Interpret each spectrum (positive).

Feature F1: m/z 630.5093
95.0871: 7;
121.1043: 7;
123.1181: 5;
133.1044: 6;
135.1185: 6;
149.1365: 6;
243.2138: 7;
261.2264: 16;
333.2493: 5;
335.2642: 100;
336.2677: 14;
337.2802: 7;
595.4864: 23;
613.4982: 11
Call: The ion is C39H68NO5+. Likely class: Glycerolipids. RT = 1054 s.
Peaks: 95.0871 C7H11+

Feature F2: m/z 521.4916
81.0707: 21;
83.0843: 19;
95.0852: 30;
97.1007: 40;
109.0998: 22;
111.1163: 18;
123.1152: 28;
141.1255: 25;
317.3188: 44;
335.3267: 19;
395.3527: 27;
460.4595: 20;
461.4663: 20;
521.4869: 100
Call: Level 4: C34H64O3 | [M+H]+. RT = 1183 s.
Peaks: 521.4869 precursor; 461.4663 C32H61O+ (loss of C2H4O2); 395.3527 C25H47O3+; 335.3267 C23H43O+; 317.3188 C23H41+; 141.1255 C9H17O+; 111.1163 C8H15+; 109.0998 C8H13+; 97.1007 C7H13+; 95.0852 C7H11+; 83.0843 C6H11+; 81.0707 C6H9+

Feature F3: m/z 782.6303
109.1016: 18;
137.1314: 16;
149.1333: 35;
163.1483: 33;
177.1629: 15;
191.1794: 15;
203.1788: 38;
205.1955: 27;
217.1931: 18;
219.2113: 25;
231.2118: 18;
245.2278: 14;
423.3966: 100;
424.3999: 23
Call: C49H84NO6+; most likely C49H80O6 as [M+NH4]+. No structure assigned. RT = 1190 s.
Peaks: 423.3966 C31H51+; 245.2278 C18H29+; 231.2118 C17H27+; 219.2113 C16H27+; 217.1931 C16H25+; 205.1955 C15H25+; 203.1788 C15H23+; 191.1794 C14H23+; 177.1629 C13H21+; 137.1314 C10H17+; 109.1016 C8H13+

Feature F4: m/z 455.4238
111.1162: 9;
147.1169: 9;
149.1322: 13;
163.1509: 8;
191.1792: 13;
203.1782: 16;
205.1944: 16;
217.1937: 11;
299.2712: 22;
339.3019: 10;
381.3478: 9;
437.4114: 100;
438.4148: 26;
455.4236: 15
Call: The ion is C32H55O+. RT = 1174 s.
Peaks: 455.4236 precursor; 437.4114 C32H53+ (loss of H2O); 381.3478 C28H45+ (loss of C4H10O); 339.3019 C25H39+; 299.2712 C22H35+; 217.1937 C16H25+; 205.1944 C15H25+; 203.1782 C15H23+; 191.1792 C14H23+; 111.1162 C8H15+

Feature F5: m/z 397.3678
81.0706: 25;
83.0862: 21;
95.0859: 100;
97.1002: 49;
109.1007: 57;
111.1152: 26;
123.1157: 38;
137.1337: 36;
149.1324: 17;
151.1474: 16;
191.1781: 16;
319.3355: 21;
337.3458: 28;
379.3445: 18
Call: The ion is C25H49O3+. RT = 1182 s.
Peaks: 337.3458 C23H45O+ (loss of C2H4O2); 319.3355 C23H43+ (loss of C2H6O3); 191.1781 C14H23+; 151.1474 C11H19+; 137.1337 C10H17+; 111.1152 C8H15+; 109.1007 C8H13+; 97.1002 C7H13+; 95.0859 C7H11+; 83.0862 C6H11+; 81.0706 C6H9+

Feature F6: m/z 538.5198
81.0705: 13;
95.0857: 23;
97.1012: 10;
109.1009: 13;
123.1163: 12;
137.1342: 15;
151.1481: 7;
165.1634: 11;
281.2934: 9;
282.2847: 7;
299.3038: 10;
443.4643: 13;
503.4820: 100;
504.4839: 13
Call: C34H68NO3+; most likely C34H64O3 as [M+NH4]+. No structure assigned. RT = 1161 s.
Peaks: 503.4820 C34H63O2+ (loss of H2O + NH3); 443.4643 C32H59+ (loss of C2H9NO3); 165.1634 C12H21+; 151.1481 C11H19+; 109.1009 C8H13+; 97.1012 C7H13+; 95.0857 C7H11+; 81.0705 C6H9+

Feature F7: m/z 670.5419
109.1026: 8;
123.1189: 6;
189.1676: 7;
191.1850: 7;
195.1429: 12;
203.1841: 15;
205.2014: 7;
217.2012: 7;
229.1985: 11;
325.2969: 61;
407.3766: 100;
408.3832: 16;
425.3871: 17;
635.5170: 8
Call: Not annotated. RT = 1101 s

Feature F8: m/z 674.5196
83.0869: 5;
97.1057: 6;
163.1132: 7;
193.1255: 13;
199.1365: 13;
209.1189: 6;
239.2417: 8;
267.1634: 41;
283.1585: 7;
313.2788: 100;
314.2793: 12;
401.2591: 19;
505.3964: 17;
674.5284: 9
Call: The ion is C37H72NO9+. RT = 964 s.
Peaks: 163.1132 C11H15O+; 83.0869 C6H11+

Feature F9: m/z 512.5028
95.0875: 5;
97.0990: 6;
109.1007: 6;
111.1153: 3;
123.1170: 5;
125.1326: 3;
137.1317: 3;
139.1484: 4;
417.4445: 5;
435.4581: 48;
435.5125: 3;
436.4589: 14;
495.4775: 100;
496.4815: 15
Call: The ion is C32H66NO3+. Likely class: Fatty Acyls. RT = 1189 s.
Peaks: 495.4775 C32H63O3+ (loss of NH3); 435.4581 C30H59O+ (loss of C2H7NO2); 417.4445 C30H57+ (loss of C2H9NO3); 109.1007 C8H13+

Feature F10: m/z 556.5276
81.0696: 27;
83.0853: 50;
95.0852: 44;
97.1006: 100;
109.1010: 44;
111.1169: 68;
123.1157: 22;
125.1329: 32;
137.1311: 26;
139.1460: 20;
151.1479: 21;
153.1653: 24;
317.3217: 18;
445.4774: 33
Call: C34H70NO4+; most likely C34H66O4 as [M+NH4]+. No structure assigned. RT = 1177 s.
Peaks: 445.4774 C32H61+; 153.1653 C11H21+; 151.1479 C11H19+; 139.1460 C10H19+; 137.1311 C10H17+; 125.1329 C9H17+; 111.1169 C8H15+; 109.1010 C8H13+; 97.1006 C7H13+; 95.0852 C7H11+; 83.0853 C6H11+; 81.0696 C6H9+

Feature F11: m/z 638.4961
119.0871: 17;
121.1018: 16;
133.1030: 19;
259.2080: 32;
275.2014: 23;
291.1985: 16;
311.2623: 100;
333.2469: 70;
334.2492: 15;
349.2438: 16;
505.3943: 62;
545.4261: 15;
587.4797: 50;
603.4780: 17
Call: The ion is C37H68NO7+. RT = 950 s.
Peaks: 275.2014 C18H27O2+; 259.2080 C18H27O+; 119.0871 C9H11+

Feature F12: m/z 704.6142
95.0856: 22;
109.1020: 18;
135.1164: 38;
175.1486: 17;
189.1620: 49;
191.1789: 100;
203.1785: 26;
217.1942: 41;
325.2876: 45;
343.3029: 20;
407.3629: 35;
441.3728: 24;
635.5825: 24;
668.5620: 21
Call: The ion is C44H82NO5+. RT = 1183 s.
Peaks: 343.3029 C24H39O+; 325.2876 C24H37+; 217.1942 C16H25+; 203.1785 C15H23+; 191.1789 C14H23+; 189.1620 C14H21+; 109.1020 C8H13+; 95.0856 C7H11+

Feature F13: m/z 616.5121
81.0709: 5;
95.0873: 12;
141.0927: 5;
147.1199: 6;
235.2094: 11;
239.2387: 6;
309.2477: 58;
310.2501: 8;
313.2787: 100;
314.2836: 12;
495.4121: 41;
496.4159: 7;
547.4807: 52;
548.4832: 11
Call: The ion is C35H70NO7+. RT = 983 s.
Peaks: 239.2387 C16H31O+; 81.0709 C6H9+

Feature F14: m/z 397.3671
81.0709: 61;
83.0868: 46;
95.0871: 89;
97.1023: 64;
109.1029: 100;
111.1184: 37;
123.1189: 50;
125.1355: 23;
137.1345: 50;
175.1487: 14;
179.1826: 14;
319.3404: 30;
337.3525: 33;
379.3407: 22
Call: The ion is C25H49O3+. RT = 1138 s.
Peaks: 111.1184 C8H15+; 109.1029 C8H13+; 97.1023 C7H13+; 95.0871 C7H11+; 83.0868 C6H11+; 81.0709 C6H9+

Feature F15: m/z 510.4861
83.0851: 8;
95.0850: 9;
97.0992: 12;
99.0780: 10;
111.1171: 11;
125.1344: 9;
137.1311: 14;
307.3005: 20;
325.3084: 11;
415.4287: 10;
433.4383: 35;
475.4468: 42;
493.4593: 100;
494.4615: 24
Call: Best ion formula, uncertain: C32H64NO3+. RT = 1173 s.
Peaks: 493.4593 C32H61O3+ (loss of NH3); 475.4468 C32H59O2+ (loss of H2O + NH3); 433.4383 C30H57O+ (loss of C2H7NO2); 415.4287 C30H55+ (loss of C2H9NO3); 325.3084 C21H41O2+; 307.3005 C21H39O+; 137.1311 C10H17+; 111.1171 C8H15+; 97.0992 C7H13+; 95.0850 C7H11+; 83.0851 C6H11+

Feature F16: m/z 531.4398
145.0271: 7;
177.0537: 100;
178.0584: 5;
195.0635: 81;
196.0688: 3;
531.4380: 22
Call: The ion is C34H59O4+. Likely class: Cinnamic acids and derivatives. RT = 1200 s.
Peaks: 531.4380 precursor; 195.0635 C10H11O4+; 177.0537 C10H9O3+; 145.0271 C9H5O2+

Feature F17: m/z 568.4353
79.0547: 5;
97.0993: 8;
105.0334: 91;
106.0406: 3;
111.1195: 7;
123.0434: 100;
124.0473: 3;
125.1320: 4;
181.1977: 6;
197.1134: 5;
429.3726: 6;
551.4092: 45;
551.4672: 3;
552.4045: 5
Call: C36H58NO4+; most likely C36H54O4 as [M+NH4]+. No structure assigned. RT = 1187 s.
Peaks: 552.4045 C35H54NO4+ (loss of CH4); 551.4092 C36H55O4+ (loss of NH3); 429.3726 C29H49O2+; 123.0434 C7H7O2+; 105.0334 C7H5O+; 97.0993 C7H13+; 79.0547 C6H7+

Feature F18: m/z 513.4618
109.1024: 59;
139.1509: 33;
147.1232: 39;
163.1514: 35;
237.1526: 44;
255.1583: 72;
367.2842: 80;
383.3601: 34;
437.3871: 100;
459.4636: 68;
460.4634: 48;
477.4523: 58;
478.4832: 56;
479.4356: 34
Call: The ion is C30H61N2O4+. Another ion of the same compound would help confirm this. RT = 1003 s.
Peaks: 383.3601 C23H47N2O2+; 255.1583 C14H23O4+; 109.1024 C8H13+

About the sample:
Source given for the study: eudicotyledons
Instrument: Maxis II q-TOF
Preparation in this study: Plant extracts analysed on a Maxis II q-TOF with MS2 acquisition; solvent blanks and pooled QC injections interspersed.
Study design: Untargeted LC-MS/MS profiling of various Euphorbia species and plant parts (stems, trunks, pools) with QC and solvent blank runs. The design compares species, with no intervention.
Dataset: Various plant parts
Repository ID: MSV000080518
